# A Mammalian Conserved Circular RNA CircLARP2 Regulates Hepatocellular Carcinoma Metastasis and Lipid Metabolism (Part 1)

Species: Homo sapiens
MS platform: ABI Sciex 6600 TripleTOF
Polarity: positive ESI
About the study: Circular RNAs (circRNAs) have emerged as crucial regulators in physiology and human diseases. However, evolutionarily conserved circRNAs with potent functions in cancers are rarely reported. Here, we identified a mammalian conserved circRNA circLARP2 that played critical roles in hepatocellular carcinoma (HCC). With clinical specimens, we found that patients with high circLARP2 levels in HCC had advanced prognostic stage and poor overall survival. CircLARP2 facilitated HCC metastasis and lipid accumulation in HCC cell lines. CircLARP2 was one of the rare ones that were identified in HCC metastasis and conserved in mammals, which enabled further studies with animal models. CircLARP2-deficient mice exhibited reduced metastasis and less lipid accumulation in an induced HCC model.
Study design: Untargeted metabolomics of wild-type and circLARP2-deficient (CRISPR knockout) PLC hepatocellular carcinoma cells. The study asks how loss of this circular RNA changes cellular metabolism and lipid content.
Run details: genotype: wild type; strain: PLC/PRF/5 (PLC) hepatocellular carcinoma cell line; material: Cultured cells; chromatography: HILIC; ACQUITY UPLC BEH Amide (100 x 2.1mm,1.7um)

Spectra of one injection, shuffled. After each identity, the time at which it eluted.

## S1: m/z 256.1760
Mz=45.033; intensity=100; label=C2H5O+ | Mz=89.060; intensity=92; label=C4H9O2+ | Mz=133.083; intensity=12.
Call: Likely formula C10H22O6 ([M+NH4]+, ion C10H26NO6+). Class: Organooxygen compounds. (p = 0.95). Retention 1.0 min.
Chance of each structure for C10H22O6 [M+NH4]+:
- 0.16 pentaethylene glycol, OCCOCCOCCOCCOCCO
- 0.84 not listed

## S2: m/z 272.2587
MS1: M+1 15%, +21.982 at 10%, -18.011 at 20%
Mz=57.069; intensity=6; label=C4H9+ | Mz=58.065; intensity=4 | Mz=71.084; intensity=4; label=C5H11+ | Mz=86.059; intensity=17; label=C4H8NO+ | Mz=100.076; intensity=30; label=C5H10NO+ | Mz=254.249; intensity=100; label=C16H32NO+ | Mz=272.260; intensity=10; label=C16H34NO2+ (precursor).
Call: Likely formula C16H33NO2 ([M+H]+, ion C16H34NO2+). (p = 0.80). Retention 0.5 min.
Chance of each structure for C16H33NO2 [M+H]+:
- 0.11 CCCCCCCCCCCCN1CCOC(O)C1 (in silico)
- 0.89 not listed

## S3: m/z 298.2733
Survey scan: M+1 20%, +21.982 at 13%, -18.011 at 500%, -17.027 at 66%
Mz=43.054; intensity=37; label=C3H7+ | Mz=55.054; intensity=28; label=C4H7+ | Mz=57.070; intensity=100; label=C4H9+ | Mz=67.055; intensity=43; label=C5H7+ | Mz=69.069; intensity=65; label=C5H9+ | Mz=71.086; intensity=72; label=C5H11+ | Mz=81.068; intensity=61 | Mz=83.083; intensity=53 | Mz=85.098; intensity=20 | Mz=95.084; intensity=65 | Mz=97.100; intensity=32; label=C7H13+ | Mz=107.087; intensity=18 | Mz=109.104; intensity=42 | Mz=257.271; intensity=16.
Call: Ion formula C18H36NO2+; adduct and structure open. (p = 1.00). Retention 0.5 min.

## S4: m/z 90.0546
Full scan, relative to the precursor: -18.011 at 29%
Mz=42.033; intensity=20; label=C2H4N+ | Mz=43.017; intensity=40; label=C2H3O+ | Mz=44.013; intensity=20; label=CH2NO+ | Mz=44.050; intensity=100; label=C2H6N+ | Mz=44.056; intensity=20 | Mz=45.032; intensity=80; label=C2H5O+ | Mz=72.041; intensity=20 | Mz=72.083; intensity=20 | Mz=73.049; intensity=80.
Call: Likely formula C3H7NO2 ([M+H]+, ion C3H8NO2+). (p = 0.96). Retention 0.9 min.
Chance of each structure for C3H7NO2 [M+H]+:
- 0.26 beta-Alanine, NCCC(=O)O
- 0.15 Alanine, CC(N)C(=O)O
- 0.59 not listed

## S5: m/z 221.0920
Mz=55.056; intensity=5 | Mz=57.072; intensity=5 | Mz=67.055; intensity=7; label=C5H7+ | Mz=81.067; intensity=5 | Mz=83.086; intensity=7 | Mz=94.067; intensity=7 | Mz=95.091; intensity=9 | Mz=107.048; intensity=33; label=C7H7O+ | Mz=130.065; intensity=100; label=C9H8N+ | Mz=132.045; intensity=62; label=C8H6NO+ | Mz=157.076; intensity=27; label=C10H9N2+ | Mz=158.059; intensity=80; label=C10H8NO+ | Mz=175.090; intensity=30 | Mz=204.143; intensity=7.
Call: Likely formula C11H12N2O3 ([M+H]+, ion C11H13N2O3+). (p = 0.95). Retention 0.9 min.
Chance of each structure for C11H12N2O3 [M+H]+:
- 0.47 Oxindolylalanine, NC(CC1C(=O)Nc2ccccc21)C(=O)O
- 0.07 O=C(O)C1CC2c3ccccc3NOC2N1
- 0.04 O=C(O)C1CC2(O)c3ccccc3NC2N1
- 0.04 O=C(O)C1NC2Nc3ccccc3C2C1O
- 0.38 not listed

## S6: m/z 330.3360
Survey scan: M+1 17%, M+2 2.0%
Mz=57.070; intensity=1; label=C4H9+ | Mz=70.066; intensity=2; label=C4H8N+ | Mz=71.087; intensity=1; label=C5H11+ | Mz=88.075; intensity=5; label=C4H10NO+ | Mz=102.092; intensity=1; label=C5H12NO+ | Mz=106.085; intensity=4; label=C4H12NO2+ | Mz=286.312; intensity=1; label=C18H40NO+ | Mz=312.324; intensity=6; label=C20H42NO+ | Mz=330.335; intensity=100; label=C20H44NO2+ (precursor).
Call: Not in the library, but it fragments like Lauryldiethanolamine (CCCCCCCCCCCCN(CCO)CCO) offset by +56.0626 = +C4H8. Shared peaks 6, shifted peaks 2. Likely C20H43NO2, observed as [M+H]+. Reads as C4H8 more (longer chain). The link is tentative. Retention 1.1 min.

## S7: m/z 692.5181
Mz=184.072; intensity=100; label=C5H15NO4P+ | Mz=185.074; intensity=15 | Mz=280.268; intensity=15 | Mz=550.491; intensity=15; label=C31H69NO4P+ | Mz=551.494; intensity=45.
Call: Ion formula C37H75NO8P+; adduct and structure open. Class: Glycerophospholipids. (p = 0.90). Retention 1.5 min.

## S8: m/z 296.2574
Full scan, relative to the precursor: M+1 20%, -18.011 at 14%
Mz=55.052; intensity=39 | Mz=57.070; intensity=80; label=C4H9+ | Mz=67.056; intensity=66 | Mz=69.068; intensity=60 | Mz=71.084; intensity=65; label=C5H11+ | Mz=81.071; intensity=99; label=C6H9+ | Mz=83.085; intensity=36; label=C6H11+ | Mz=93.068; intensity=49 | Mz=95.085; intensity=100; label=C7H11+ | Mz=107.083; intensity=50 | Mz=109.102; intensity=53; label=C8H13+ | Mz=121.100; intensity=42; label=C9H13+ | Mz=135.118; intensity=63 | Mz=153.125; intensity=42.
Call: Ion formula C18H34NO2+; adduct and structure open. (p = 1.00). Retention 0.5 min.

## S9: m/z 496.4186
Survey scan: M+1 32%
Mz=43.051; intensity=5 | Mz=45.031; intensity=14 | Mz=71.086; intensity=10; label=C5H11+ | Mz=73.067; intensity=10 | Mz=85.099; intensity=10 | Mz=89.059; intensity=100 | Mz=133.086; intensity=75 | Mz=177.112; intensity=29 | Mz=210.186; intensity=24; label=C13H24NO+ | Mz=239.145; intensity=10 | Mz=283.175; intensity=42; label=C12H27O7+ | Mz=285.271; intensity=10 | Mz=439.192; intensity=10 | Mz=479.405; intensity=10.
Call: Ion formula C26H58NO7+; adduct and structure open. (p = 0.92). Retention 0.6 min.

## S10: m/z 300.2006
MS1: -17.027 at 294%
Mz=45.034; intensity=72; label=C2H5O+ | Mz=89.060; intensity=100; label=C4H9O2+ | Mz=133.088; intensity=23.
Call: Ion formula C12H30NO7+; adduct and structure open. (p = 0.91). Retention 1.1 min.

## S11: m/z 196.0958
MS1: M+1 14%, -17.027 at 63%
Mz=65.041; intensity=3 | Mz=91.052; intensity=100 | Mz=107.048; intensity=9; label=C7H7O+ hydroxybenzyl | Mz=119.048; intensity=42; label=C8H7O+ | Mz=136.077; intensity=41 | Mz=137.059; intensity=39; label=C8H9O2+.
Call: C10H13NO3, seen as [M+H]+. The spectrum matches Tyrosine methyl ester, COC(=O)C(N)Cc1ccc(O)cc1 (MSI level 2). Compound class: Organic acids and derivatives / Carboxylic acids and derivatives. Retention 0.8 min.

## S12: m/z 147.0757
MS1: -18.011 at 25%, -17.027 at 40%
Mz=43.016; intensity=33; label=C2H3O+ | Mz=44.012; intensity=17; label=CH2NO+ | Mz=44.049; intensity=15; label=C2H6N+ | Mz=59.015; intensity=5 | Mz=60.042; intensity=49 | Mz=69.993; intensity=8; label=C2NO2+ | Mz=70.029; intensity=55; label=C3H4NO+ | Mz=85.029; intensity=6; label=C4H5O2+ | Mz=87.016; intensity=7 | Mz=88.039; intensity=100; label=C3H6NO2+ | Mz=92.050; intensity=12 | Mz=102.054; intensity=19; label=C4H8NO2+ | Mz=113.023; intensity=6 | Mz=119.063; intensity=7.
Call: Likely formula C5H10N2O3 ([M+H]+, ion C5H11N2O3+). (p = 0.98). Retention 1.4 min.

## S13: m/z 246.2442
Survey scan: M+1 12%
Mz=41.038; intensity=5; label=C3H5+ | Mz=42.033; intensity=4 | Mz=43.054; intensity=13; label=C3H7+ | Mz=44.050; intensity=4 | Mz=57.069; intensity=19; label=C4H9+ | Mz=70.066; intensity=32 | Mz=71.083; intensity=5 | Mz=85.102; intensity=3; label=C6H13+ | Mz=88.076; intensity=55 | Mz=102.091; intensity=13 | Mz=106.083; intensity=26 | Mz=202.215; intensity=4; label=C12H28NO+ | Mz=228.230; intensity=19; label=C14H30NO+ | Mz=246.243; intensity=100; label=C14H32NO2+ (precursor).
Call: Ion formula C14H32NO2+; adduct and structure open. (p = 1.00). Retention 1.4 min.

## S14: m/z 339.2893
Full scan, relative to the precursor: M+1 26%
Mz=55.053; intensity=19 | Mz=57.033; intensity=18; label=C3H5O+ | Mz=57.069; intensity=25; label=C4H9+ | Mz=59.048; intensity=22; label=C3H7O+ | Mz=67.055; intensity=37; label=C5H7+ | Mz=69.069; intensity=100; label=C5H9+ | Mz=81.068; intensity=73 | Mz=83.086; intensity=32; label=C6H11+ | Mz=89.063; intensity=15 | Mz=93.071; intensity=15; label=C7H9+ | Mz=95.082; intensity=30 | Mz=97.099; intensity=27 | Mz=109.104; intensity=23 | Mz=135.118; intensity=21.
Call: Likely formula C21H40O4 ([M+H-H2O]+, ion C21H39O3+). Class: Glycerolipids. (p = 0.92). Retention 0.6 min.

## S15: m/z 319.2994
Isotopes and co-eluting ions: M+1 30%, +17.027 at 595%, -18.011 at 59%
Mz=67.053; intensity=80; label=C5H7+ | Mz=69.071; intensity=17; label=C5H9+ | Mz=81.069; intensity=72; label=C6H9+ | Mz=83.081; intensity=17 | Mz=91.056; intensity=22 | Mz=93.068; intensity=17 | Mz=95.085; intensity=100; label=C7H11+ | Mz=107.089; intensity=13 | Mz=109.099; intensity=23 | Mz=121.103; intensity=13 | Mz=123.120; intensity=13 | Mz=133.105; intensity=17 | Mz=147.075; intensity=17 | Mz=282.284; intensity=27.
Call: Ion formula C22H39O+; adduct and structure open. This ion alone may not settle the call. (p = 0.94). Retention 0.5 min.

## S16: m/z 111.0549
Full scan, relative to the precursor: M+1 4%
Mz=54.033; intensity=10; label=C3H4N+ | Mz=55.044; intensity=5 | Mz=56.050; intensity=10; label=C3H6N+ | Mz=81.045; intensity=52; label=C4H5N2+ | Mz=82.053; intensity=100 | Mz=83.062; intensity=21; label=C4H7N2+ | Mz=111.057; intensity=5.
Call: Ion formula C5H7N2O+; adduct and structure open. Class: Azoles. (p = 1.00). Retention 1.0 min.

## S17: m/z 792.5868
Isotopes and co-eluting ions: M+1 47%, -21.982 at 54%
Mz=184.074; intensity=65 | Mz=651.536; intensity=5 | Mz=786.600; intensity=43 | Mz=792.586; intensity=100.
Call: Lipid: PC O-38:6 (C46H82NO7P, [M+H]+). Only the total of carbons and double bonds is known. Retention 0.6 min.

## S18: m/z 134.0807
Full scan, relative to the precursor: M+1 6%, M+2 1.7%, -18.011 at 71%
Mz=56.049; intensity=100; label=C3H6N+ | Mz=57.034; intensity=22; label=C3H5O+ | Mz=60.045; intensity=6; label=C2H6NO+ | Mz=74.059; intensity=34; label=C3H8NO+.
Call: Ion formula C5H12NO3+; adduct and structure open. Class: Carboxylic acids and derivatives. (p = 1.00). Retention 0.8 min.

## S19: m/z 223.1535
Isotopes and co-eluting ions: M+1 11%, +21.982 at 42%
Mz=41.040; intensity=16; label=C3H5+ | Mz=43.016; intensity=5 | Mz=45.032; intensity=100; label=C2H5O+ | Mz=57.037; intensity=5 | Mz=57.070; intensity=5; label=C4H9+ | Mz=59.049; intensity=98; label=C3H7O+ | Mz=69.065; intensity=5 | Mz=83.046; intensity=5 | Mz=89.061; intensity=21 | Mz=91.054; intensity=11; label=C7H7+ | Mz=137.066; intensity=11 | Mz=149.019; intensity=11 | Mz=191.002; intensity=11 | Mz=207.036; intensity=26.
Call: Likely formula C10H22O5 ([M+H]+, ion C10H23O5+). Class: Organooxygen compounds. (p = 0.93). Retention 0.8 min.
Chance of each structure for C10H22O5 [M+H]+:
- 0.26 Tetraglyme, COCCOCCOCCOCCOC
- 0.05 COCCOCCCOCCOCCO (in silico)
- 0.03 CC(O)COC(C)COCCOCCO (in silico)
- 0.66 not listed

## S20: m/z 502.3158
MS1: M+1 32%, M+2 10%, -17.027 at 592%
Mz=85.028; intensity=4 | Mz=85.065; intensity=9; label=C5H9O+ | Mz=91.055; intensity=3 | Mz=111.087; intensity=5 | Mz=127.075; intensity=3 | Mz=129.091; intensity=4 | Mz=133.102; intensity=100; label=C10H13+ | Mz=147.077; intensity=5 | Mz=149.098; intensity=23 | Mz=153.093; intensity=12 | Mz=171.101; intensity=28; label=C9H15O3+ | Mz=189.115; intensity=21 | Mz=264.262; intensity=3.
Call: Ion formula C29H44NO6+; adduct and structure open. Class: Benzene and substituted derivatives. (p = 1.00). Retention 0.5 min.

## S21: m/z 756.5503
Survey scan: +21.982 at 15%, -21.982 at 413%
Mz=184.072; intensity=100; label=C5H15NO4P+ | Mz=730.526; intensity=4 | Mz=730.564; intensity=3 | Mz=756.546; intensity=97; label=C42H79NO8P+ (precursor).
Call: Fragments are those of a phosphatidylcholine. Mass fits PC 34:3, C42H78NO8P, as [M+H]+. Retention 0.6 min.

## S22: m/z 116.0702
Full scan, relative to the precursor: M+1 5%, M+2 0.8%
Mz=41.042; intensity=3 | Mz=56.050; intensity=100; label=C3H6N+ | Mz=59.988; intensity=19 | Mz=60.044; intensity=6; label=C2H6NO+ | Mz=70.065; intensity=8; label=C4H8N+.
Call: Ion formula C5H10NO2+; adduct and structure open. May be an in-source fragment. (p = 0.99). Retention 0.8 min.

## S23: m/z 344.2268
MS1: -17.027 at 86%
Mz=45.034; intensity=34; label=C2H5O+ | Mz=88.073; intensity=8 | Mz=89.060; intensity=100; label=C4H9O2+ from *CCOCCO | Mz=106.091; intensity=4 | Mz=133.086; intensity=28; label=C6H13O3+ from *CCOCCOCCO | Mz=283.272; intensity=5.
Call: heptaethylene glycol, OCCOCCOCCOCCOCCOCCOCCO; C14H30O8, [M+NH4]+. No standard was run. Class: Organooxygen compounds. (p = 0.93). Retention 0.9 min.
Chance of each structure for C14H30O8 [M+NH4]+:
- 0.93 heptaethylene glycol, OCCOCCOCCOCCOCCOCCOCCO
- 0.07 not listed

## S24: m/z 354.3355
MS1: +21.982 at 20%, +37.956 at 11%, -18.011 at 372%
Mz=55.052; intensity=9 | Mz=57.071; intensity=25; label=C4H9+ | Mz=59.049; intensity=16; label=C3H7O+ | Mz=67.054; intensity=11; label=C5H7+ | Mz=69.069; intensity=28; label=C5H9+ | Mz=81.067; intensity=36 | Mz=83.085; intensity=28; label=C6H11+ | Mz=95.086; intensity=37; label=C7H11+ | Mz=97.100; intensity=31; label=C7H13+ | Mz=100.076; intensity=23; label=C5H10NO+ | Mz=109.102; intensity=28; label=C8H13+ | Mz=123.112; intensity=15 | Mz=336.328; intensity=100; label=C22H42NO+ | Mz=354.332; intensity=29.
Call: Ion formula C22H44NO2+; adduct and structure open. This ion alone may not settle the call. (p = 0.95). Retention 0.5 min.

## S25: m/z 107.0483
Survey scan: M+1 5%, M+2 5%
Mz=51.023; intensity=23; label=C4H3+ | Mz=53.038; intensity=5; label=C4H5+ | Mz=55.019; intensity=13 | Mz=77.039; intensity=100; label=C6H5+ | Mz=79.049; intensity=7 | Mz=107.047; intensity=29.
Call: Ion formula C7H7O+; adduct and structure open. (p = 1.00). Retention 0.7 min.

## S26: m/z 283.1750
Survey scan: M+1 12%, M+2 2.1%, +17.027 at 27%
Mz=45.033; intensity=100; label=C2H5O+ | Mz=89.059; intensity=85; label=C4H9O2+ from *CCOCCO | Mz=133.081; intensity=5.
Call: Hexaethylene glycol, OCCOCCOCCOCCOCCOCCO; C12H26O7, [M+H]+. No standard was run. Class: Organooxygen compounds. (p = 0.95). Retention 1.1 min.
Chance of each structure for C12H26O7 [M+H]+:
- 0.95 Hexaethylene glycol, OCCOCCOCCOCCOCCOCCO
- 0.05 not listed

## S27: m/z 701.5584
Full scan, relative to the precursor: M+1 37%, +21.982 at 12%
Mz=184.072; intensity=100; label=C5H15NO4P+ | Mz=701.565; intensity=16; label=C39H78N2O6P+ (precursor).
Call: Level 3: SM 34:2;O2 | C39H77N2O6P | [M+H]+. Retention 0.6 min.

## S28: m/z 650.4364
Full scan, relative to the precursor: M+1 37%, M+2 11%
Mz=184.076; intensity=100; label=C12H10NO+ | Mz=650.439; intensity=61; label=C33H65NO9P+ (precursor).
Call: Ion formula C33H65NO9P+; adduct and structure open. Class: Glycerophospholipids. (p = 1.00). Retention 0.6 min.

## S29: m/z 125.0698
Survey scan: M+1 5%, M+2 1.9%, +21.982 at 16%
Mz=41.039; intensity=4; label=C3H5+ | Mz=42.034; intensity=7; label=C2H4N+ | Mz=43.018; intensity=4; label=C2H3O+ | Mz=56.049; intensity=11; label=C3H6N+ | Mz=81.045; intensity=82; label=C4H5N2+ | Mz=82.049; intensity=7 | Mz=84.046; intensity=4; label=C4H6NO+ | Mz=95.062; intensity=9 | Mz=96.069; intensity=100 | Mz=97.074; intensity=9 | Mz=110.082; intensity=4 | Mz=125.071; intensity=4; label=C6H9N2O+ (precursor).
Call: Likely formula C6H8N2O ([M+H]+, ion C6H9N2O+). Class: Azoles. (p = 0.93). Retention 0.8 min.
Chance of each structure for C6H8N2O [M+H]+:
- 0.37 2-(3-methylimidazol-4-yl)acetaldehyde, Cn1cncc1CC=O
- 0.19 Cn1cnc(CC=O)c1
- 0.03 4-methylpyrazine-1-carbaldehyde, CN1C=CN(C=O)C=C1
- 0.41 not listed
